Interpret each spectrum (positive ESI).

{"spectrum_id": "F1", "precursor_mz": 163.0973, "charge": "1+", "productMz": [163.098,140.082,136.087,123.079,122.071,121.076,121.065,120.055,98.071,97.076,95.060,82.053,81.045,54.034], "rel": [100,13,22,10,91,4,7,4,5,5,4,7,48,63], "annotation": ["C8H11N4+ precursor","","C7H10N3+","C6H9N3+•","C6H8N3+","C7H9N2+","","C6H6N3+","C4H8N3+","C5H9N2+","C5H7N2+","","C4H5N2+","C3H4N+"]}
Result: Ion formula C8H11N4+; adduct and structure open. Estimated probability 1.00. Retention 9.5 min.

{"spectrum_id": "F2", "precursor_mz": 188.0925, "charge": "1+", "productMz": [188.092,165.077,161.082,148.074,147.931,147.079,147.067,146.071,146.060,123.964,122.072,120.056,106.905,106.040], "rel": [100,22,22,17,13,13,91,28,8,24,6,14,18,7], "annotation": ["C9H10N5+ precursor","","C8H9N4+","C7H8N4+•","","C8H9N3+•","C7H7N4+","C8H8N3+","","","C6H8N3+","C6H6N3+","","C5H4N3+"]}
Result: Ion formula C9H10N5+; adduct and structure open. Estimated probability 0.99. Retention 9.7 min.

{"spectrum_id": "F3", "precursor_mz": 148.0864, "charge": "1+", "productMz": [148.087,125.071,124.968,123.964,121.076,120.056,108.068,108.056,107.060,106.040,79.029,67.029,66.034,64.927], "rel": [100,6,5,34,6,7,7,5,36,15,4,31,17,6], "annotation": ["C8H10N3+ precursor","","","","C7H9N2+","C6H6N3+","C6H8N2+•","C5H6N3+","C6H7N2+","C5H4N3+","C4H3N2+","C3H3N2+","C4H4N+",""]}
Result: Ion formula C8H10N3+; adduct and structure open. Estimated probability 0.93. Retention 9.5 min.

{"spectrum_id": "F4", "precursor_mz": 175.0973, "charge": "1+", "productMz": [175.098,173.082,148.087,147.066,135.079,134.071,133.063,133.051,122.071,120.055,111.055,107.060,93.045,83.060], "rel": [100,3,13,2,47,47,4,6,4,3,2,9,9,4], "annotation": ["C9H11N4+ precursor","","C8H10N3+","C7H7N4+","C7H9N3+•","C7H8N3+","","C6H5N4+","C6H8N3+","C6H6N3+","","C6H7N2+","C5H5N2+","C4H7N2+"]}
Result: Ion formula C9H11N4+; adduct and structure open. Estimated probability 0.97. Retention 9.6 min.

{"spectrum_id": "F5", "precursor_mz": 200.0924, "charge": "1+", "productMz": [200.093,173.082,160.074,159.067,158.071,136.050,133.063,132.055,120.056,118.040,90.977,81.045,74.097,66.034], "rel": [100,13,100,92,6,8,10,13,5,23,25,5,5,7], "annotation": ["C10H10N5+ precursor","C9H9N4+","C8H8N4+•","C8H7N4+","C9H8N3+","","","C7H6N3+","C6H6N3+","C6H4N3+","","C4H5N2+","","C4H4N+"]}
Result: Ion formula C10H10N5+; adduct and structure open. Estimated probability 0.95. Retention 9.4 min.

{"spectrum_id": "F6", "precursor_mz": 140.0814, "charge": "1+", "productMz": [140.082,123.092,122.071,116.972,99.092,99.055,98.071,97.076,82.065,71.060,58.065,58.029,57.045,56.050], "rel": [74,8,62,7,6,30,100,10,6,6,5,20,6,8], "annotation": ["C6H10N3O+ precursor","","C6H8N3+","","","C4H7N2O+","C4H8N3+","C5H9N2+","C5H8N+","C3H7N2+","C3H8N+","C2H4NO+","C2H5N2+","C3H6N+"]}
Result: Ion formula C6H10N3O+; adduct and structure open. Estimated probability 0.99. Retention 9.5 min.

{"spectrum_id": "F7", "precursor_mz": 161.0817, "charge": "1+", "productMz": [161.082,138.066,134.071,133.063,121.064,120.056,119.060,107.060,93.045,79.029,68.050], "rel": [100,17,11,5,27,85,2,3,8,5,2], "annotation": ["C8H9N4+ precursor","","C7H8N3+","","C6H7N3+•","C6H6N3+","","","C5H5N2+","C4H3N2+",""]}
Result: Ion formula C8H9N4+; adduct and structure open. Estimated probability 1.00. Retention 9.5 min.

{"spectrum_id": "F8", "precursor_mz": 124.0865, "charge": "1+", "productMz": [124.087,107.060,97.076,83.060,83.056,82.053,81.045,56.050,54.034], "rel": [100,1,1,15,4,44,7,4,2], "annotation": ["C6H10N3+ precursor","","","C4H7N2+","","","C4H5N2+","C3H6N+","C3H4N+"]}
Result: Ion formula C6H10N3+; adduct and structure open. Estimated probability 1.00. Retention 9.4 min.

{"spectrum_id": "F9", "precursor_mz": 152.0813, "charge": "1+", "productMz": [152.082,134.071,124.087,122.071,111.091,111.079,111.055,111.020,110.071,109.076,97.076,83.060,69.045,56.050], "rel": [100,11,12,41,16,23,29,12,73,17,36,30,19,10], "annotation": ["C7H10N3O+ precursor","C7H8N3+","C6H10N3+","C6H8N3+","","","C5H7N2O+","","C5H8N3+","C6H9N2+","C5H9N2+","C4H7N2+","C3H5N2+","C3H6N+"]}
Result: Ion formula C7H10N3O+; adduct and structure open. Estimated probability 0.94. Retention 9.5 min.

{"spectrum_id": "F10", "precursor_mz": 149.0817, "charge": "1+", "productMz": [149.082,140.082,126.066,122.071,121.076,109.076,108.068,108.056,107.967,107.060,95.060,81.045,67.029,66.034], "rel": [51,3,2,10,2,6,17,18,6,16,2,4,100,7], "annotation": ["C7H9N4+ precursor","","","C6H8N3+","","C6H9N2+","C6H8N2+•","C5H6N3+","","C6H7N2+","","C4H5N2+","C3H3N2+","C4H4N+"]}
Result: Ion formula C7H9N4+; adduct and structure open. Estimated probability 1.00. Retention 9.6 min.

{"spectrum_id": "F11", "precursor_mz": 128.1178, "charge": "1+", "productMz": [128.118,111.092,97.076,88.076,88.018,85.076,84.081,70.065,59.061], "rel": [18,100,5,10,4,10,3,23,5], "annotation": ["C6H14N3+ precursor","C6H11N2+","C5H9N2+","","","C4H9N2+","","C4H8N+","C2H7N2+"]}
Result: Ion formula C6H14N3+; adduct and structure open. Estimated probability 1.00. Retention 9.6 min.
Possible structures for C6H13N3 [M+H]+ (probability): (2-methyl-1,4,5,6-tetrahydropyrimidin-6-yl)methanamine, CC1=NCCC(CN)N1 12%; 3-(3-aminopropylamino)propanenitrile, N#CCCNCCCN 6%; something else 82%

{"spectrum_id": "F12", "precursor_mz": 140.0814, "charge": "1+", "productMz": [140.082,123.092,122.071,116.972,99.092,99.055,98.071,97.076,95.060,82.065,71.060,58.065,58.029,56.050], "rel": [69,13,69,5,10,28,100,11,6,5,6,6,15,9], "annotation": ["C6H10N3O+ precursor","","C6H8N3+","","","C4H7N2O+","C4H8N3+","C5H9N2+","C5H7N2+","C5H8N+","C3H7N2+","C3H8N+","C2H4NO+","C3H6N+"]}
Result: Ion formula C6H10N3O+; adduct and structure open. Estimated probability 0.99. Retention 9.4 min.

{"spectrum_id": "F13", "precursor_mz": 153.1130, "charge": "1+", "productMz": [153.113,136.087,122.071,112.087,111.092,111.080,111.055,110.071,109.076,97.076,95.060,83.060,70.065,68.050], "rel": [100,29,26,53,19,21,14,39,13,18,18,20,13,11], "annotation": ["C7H13N4+ precursor","C7H10N3+","C6H8N3+","C5H10N3+","C6H11N2+","","","C5H8N3+","C6H9N2+","C5H9N2+","C5H7N2+","C4H7N2+","C4H8N+","C4H6N+"]}
Result: Ion formula C7H13N4+; adduct and structure open. Estimated probability 0.98. Retention 9.4 min.

{"spectrum_id": "F14", "precursor_mz": 161.0817, "charge": "1+", "productMz": [161.082,159.067,138.066,134.071,133.063,121.064,120.056,119.060,119.048,107.060,93.045,79.029,68.050], "rel": [100,2,18,9,5,26,74,2,2,2,6,4,2], "annotation": ["C8H9N4+ precursor","","","C7H8N3+","","C6H7N3+•","C6H6N3+","","","","C5H5N2+","C4H3N2+",""]}
Result: Ion formula C8H9N4+; adduct and structure open. Estimated probability 1.00. Retention 9.4 min.

{"spectrum_id": "F15", "precursor_mz": 191.0921, "charge": "1+", "productMz": [191.092,173.082,150.103,149.931,149.082,148.087,140.951,122.071,110.071,109.076,108.904,108.056,97.076,83.060], "rel": [27,5,14,15,100,10,5,9,4,5,21,15,5,4], "annotation": ["C9H11N4O+ precursor","C9H9N4+","","","C7H9N4+","C8H10N3+","","C6H8N3+","C5H8N3+","C6H9N2+","","C5H6N3+","C5H9N2+","C4H7N2+"]}
Result: Ion formula C9H11N4O+; adduct and structure open. Estimated probability 0.99. Retention 9.4 min.

{"spectrum_id": "F16", "precursor_mz": 136.0865, "charge": "1+", "productMz": [136.087,134.071,119.060,109.076,108.068,108.056,96.068,95.060,94.053,93.045,83.060,81.045,68.050,54.034], "rel": [100,9,2,24,4,3,20,27,3,6,2,2,8,4], "annotation": ["C7H10N3+ precursor","","C7H7N2+","C6H9N2+","C6H8N2+•","C5H6N3+","","C5H7N2+","C5H6N2+•","C5H5N2+","C4H7N2+","C4H5N2+","C4H6N+","C3H4N+"]}
Result: Ion formula C7H10N3+; adduct and structure open. Estimated probability 1.00. Retention 9.5 min.

{"spectrum_id": "F17", "precursor_mz": 216.1236, "charge": "1+", "productMz": [216.124,189.113,175.098,175.061,174.103,174.090,174.076,148.087,147.066,134.071,107.060,97.076,93.045,80.948], "rel": [100,8,100,16,7,7,29,14,9,79,16,10,8,16], "annotation": ["C11H14N5+ precursor","C10H13N4+","C9H11N4+","","C10H12N3+","","","C8H10N3+","C7H7N4+","C7H8N3+","C6H7N2+","C5H9N2+","C5H5N2+",""]}
Result: Ion formula C11H14N5+; adduct and structure open. Estimated probability 0.95. Retention 9.4 min.

{"spectrum_id": "F18", "precursor_mz": 202.1080, "charge": "1+", "productMz": [202.108,179.093,175.098,162.090,161.082,160.074,138.066,134.071,121.063,120.056,93.045,79.029], "rel": [35,12,5,3,100,8,6,6,3,26,3,4], "annotation": ["C10H12N5+ precursor","","C9H11N4+","","C8H9N4+","","","C7H8N3+","","C6H6N3+","",""]}
Result: Ion formula C10H12N5+; adduct and structure open. Estimated probability 0.99. Retention 9.6 min.

{"spectrum_id": "F19", "precursor_mz": 200.0924, "charge": "1+", "productMz": [200.093,173.083,160.074,159.066,158.071,158.059,136.051,133.063,132.055,122.071,118.040,90.977,74.096,66.034], "rel": [100,14,94,82,7,5,10,7,10,3,26,57,10,9], "annotation": ["C10H10N5+ precursor","C9H9N4+","C8H8N4+•","C8H7N4+","C9H8N3+","","","","C7H6N3+","","C6H4N3+","","","C4H4N+"]}
Result: Ion formula C10H10N5+; adduct and structure open. Estimated probability 0.95. Retention 9.6 min.

{"spectrum_id": "F20", "precursor_mz": 110.0709, "charge": "1+", "productMz": [110.071,108.055,95.060,93.045,83.060,82.065,81.045,70.065,69.045,68.050,67.029,56.050,54.034], "rel": [100,1,3,3,6,3,5,3,31,14,2,3,1], "annotation": ["C5H8N3+ precursor","","","C5H5N2+","C4H7N2+","","C4H5N2+","C4H8N+","C3H5N2+","C4H6N+","C3H3N2+","C3H6N+",""]}
Result: Ion formula C5H8N3+; adduct and structure open. Estimated probability 1.00. Retention 9.5 min.

{"spectrum_id": "F21", "precursor_mz": 175.0973, "charge": "1+", "productMz": [175.098,173.082,148.087,135.079,134.071,133.063,133.051,132.081,122.071,111.055,107.967,107.060,93.045,83.060], "rel": [100,4,13,38,44,5,5,3,3,3,3,10,9,3], "annotation": ["C9H11N4+ precursor","","C8H10N3+","C7H9N3+•","C7H8N3+","C7H7N3+•","C6H5N4+","","C6H8N3+","","","C6H7N2+","C5H5N2+","C4H7N2+"]}
Result: Ion formula C9H11N4+; adduct and structure open. Estimated probability 0.97. Retention 9.5 min.

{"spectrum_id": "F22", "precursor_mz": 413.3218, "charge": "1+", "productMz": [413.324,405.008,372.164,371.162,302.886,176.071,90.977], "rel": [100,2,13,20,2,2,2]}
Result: Unknown. Retention 9.4 min.

{"spectrum_id": "F23", "precursor_mz": 188.0924, "charge": "1+", "productMz": [188.092,165.077,161.082,148.074,147.078,147.067,146.980,146.071,146.058,141.065,123.964,122.071,120.056,106.040], "rel": [100,17,24,15,15,90,8,22,10,11,15,10,16,15], "annotation": ["C9H10N5+ precursor","","C8H9N4+","C7H8N4+•","C8H9N3+•","C7H7N4+","","C8H8N3+","C7H6N4+•","","","C6H8N3+","C6H6N3+","C5H4N3+"]}
Result: Ion formula C9H10N5+; adduct and structure open. Estimated probability 0.99. Retention 9.6 min.

{"spectrum_id": "F24", "precursor_mz": 128.1178, "charge": "1+", "productMz": [128.118,111.092,97.076,88.076,86.060,85.076,84.081,83.060,70.065,59.061,58.065], "rel": [18,100,3,7,3,8,3,3,24,6,3], "annotation": ["C6H14N3+ precursor","C6H11N2+","","","","C4H9N2+","","","C4H8N+","C2H7N2+",""]}
Result: Ion formula C6H14N3+; adduct and structure open. Estimated probability 1.00. Retention 9.5 min.
Possible structures for C6H13N3 [M+H]+ (probability): (2-methyl-1,4,5,6-tetrahydropyrimidin-6-yl)methanamine, CC1=NCCC(CN)N1 12%; 3-(3-aminopropylamino)propanenitrile, N#CCCNCCCN 6%; something else 82%

{"spectrum_id": "F25", "precursor_mz": 136.0865, "charge": "1+", "productMz": [136.087,134.071,120.056,119.060,109.076,108.068,108.056,96.068,95.060,94.053,93.045,81.045,68.050,54.034], "rel": [100,10,2,2,24,3,2,17,27,2,4,2,7,4], "annotation": ["C7H10N3+ precursor","","C6H6N3+","C7H7N2+","C6H9N2+","C6H8N2+•","C5H6N3+","","C5H7N2+","","C5H5N2+","C4H5N2+","C4H6N+","C3H4N+"]}
Result: Ion formula C7H10N3+; adduct and structure open. Estimated probability 1.00. Retention 9.6 min.

{"spectrum_id": "F26", "precursor_mz": 214.1079, "charge": "1+", "productMz": [214.109,187.099,174.090,173.082,172.061,161.082,156.842,146.071,134.071,132.056,125.832,108.010,84.958,54.034], "rel": [85,15,24,100,7,6,3,13,5,33,4,3,3,6], "annotation": ["C11H12N5+ precursor","C10H11N4+","C9H10N4+•","C9H9N4+","C8H6N5+","C8H9N4+","","C8H8N3+","C7H8N3+","C7H6N3+","","","","C3H4N+"]}
Result: Ion formula C11H12N5+; adduct and structure open. Estimated probability 1.00. Retention 9.5 min.

{"spectrum_id": "F27", "precursor_mz": 136.0865, "charge": "1+", "productMz": [136.087,134.071,120.056,119.060,109.076,108.068,108.056,96.068,95.060,94.053,93.045,81.045,68.050,54.034], "rel": [100,9,2,2,24,3,3,18,26,1,3,2,8,4], "annotation": ["C7H10N3+ precursor","","C6H6N3+","C7H7N2+","C6H9N2+","C6H8N2+•","C5H6N3+","","C5H7N2+","","C5H5N2+","C4H5N2+","C4H6N+","C3H4N+"]}
Result: Ion formula C7H10N3+; adduct and structure open. Estimated probability 1.00. Retention 9.4 min.

{"spectrum_id": "F28", "precursor_mz": 175.0974, "charge": "1+", "productMz": [175.098,148.087,135.079,135.003,134.071,133.063,133.051,122.071,111.055,107.060,95.060,93.045,83.060,81.045], "rel": [100,12,43,2,47,4,4,4,3,8,2,12,5,2], "annotation": ["C9H11N4+ precursor","C8H10N3+","C7H9N3+•","","C7H8N3+","","C6H5N4+","C6H8N3+","","C6H7N2+","C5H7N2+","C5H5N2+","C4H7N2+",""]}
Result: Ion formula C9H11N4+; adduct and structure open. Estimated probability 1.00. Retention 9.7 min.

{"spectrum_id": "F29", "precursor_mz": 140.0814, "charge": "1+", "productMz": [140.082,123.092,122.071,99.092,99.055,98.071,97.076,95.060,82.065,81.045,71.060,59.061,58.029,56.050], "rel": [74,6,63,10,30,100,9,5,7,5,4,4,16,10], "annotation": ["C6H10N3O+ precursor","","C6H8N3+","","C4H7N2O+","C4H8N3+","C5H9N2+","C5H7N2+","C5H8N+","C4H5N2+","C3H7N2+","C2H7N2+","C2H4NO+","C3H6N+"]}
Result: Ion formula C6H10N3O+; adduct and structure open. Estimated probability 0.99. Retention 9.6 min.

{"spectrum_id": "F30", "precursor_mz": 110.0709, "charge": "1+", "productMz": [110.071,108.056,95.060,93.045,83.060,82.065,81.045,70.065,69.045,68.050,67.029,56.050,54.034], "rel": [100,1,3,3,7,3,5,3,33,12,2,3,1], "annotation": ["C5H8N3+ precursor","","","C5H5N2+","C4H7N2+","","C4H5N2+","C4H8N+","C3H5N2+","C4H6N+","C3H3N2+","C3H6N+","C3H4N+"]}
Result: Ion formula C5H8N3+; adduct and structure open. Estimated probability 1.00. Retention 9.4 min.

{"spectrum_id": "F31", "precursor_mz": 152.0815, "charge": "1+", "productMz": [152.082,134.071,124.087,122.071,111.092,111.080,111.055,111.020,110.071,97.076,97.010,83.060,69.045,56.050], "rel": [100,10,8,35,13,16,25,11,53,25,9,25,14,9], "annotation": ["C7H10N3O+ precursor","C7H8N3+","C6H10N3+","C6H8N3+","","","C5H7N2O+","","C5H8N3+","C5H9N2+","","C4H7N2+","C3H5N2+","C3H6N+"]}
Result: Ion formula C7H10N3O+; adduct and structure open. Estimated probability 0.94. Retention 9.6 min.

{"spectrum_id": "F32", "precursor_mz": 124.0865, "charge": "1+", "productMz": [124.087,107.060,97.076,83.060,83.056,83.024,82.053,81.045,56.050,54.034], "rel": [100,2,2,14,4,1,40,9,2,3], "annotation": ["C6H10N3+ precursor","C6H7N2+","C5H9N2+","C4H7N2+","","","","C4H5N2+","C3H6N+","C3H4N+"]}
Result: Ion formula C6H10N3+; adduct and structure open. Estimated probability 1.00. Retention 9.7 min.

{"spectrum_id": "F33", "precursor_mz": 188.0924, "charge": "1+", "productMz": [188.093,165.077,161.082,148.074,147.078,147.066,146.071,146.058,141.066,123.964,122.071,120.055,106.040,81.045], "rel": [100,22,23,20,21,94,23,10,8,10,9,17,14,6], "annotation": ["C9H10N5+ precursor","","C8H9N4+","C7H8N4+•","C8H9N3+•","C7H7N4+","C8H8N3+","C7H6N4+•","","","C6H8N3+","C6H6N3+","C5H4N3+","C4H5N2+"]}
Result: Ion formula C9H10N5+; adduct and structure open. Estimated probability 0.99. Retention 9.5 min.

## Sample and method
Organism or sample type: Elephas maximus
Instrument: Q Exactive
Preparation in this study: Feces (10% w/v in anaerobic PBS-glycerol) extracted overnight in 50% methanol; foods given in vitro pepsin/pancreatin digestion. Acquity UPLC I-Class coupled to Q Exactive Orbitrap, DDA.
Method: LC-MS/MS, Q Exactive, DDA
Material: feces
Extract: 50% methanol
Study: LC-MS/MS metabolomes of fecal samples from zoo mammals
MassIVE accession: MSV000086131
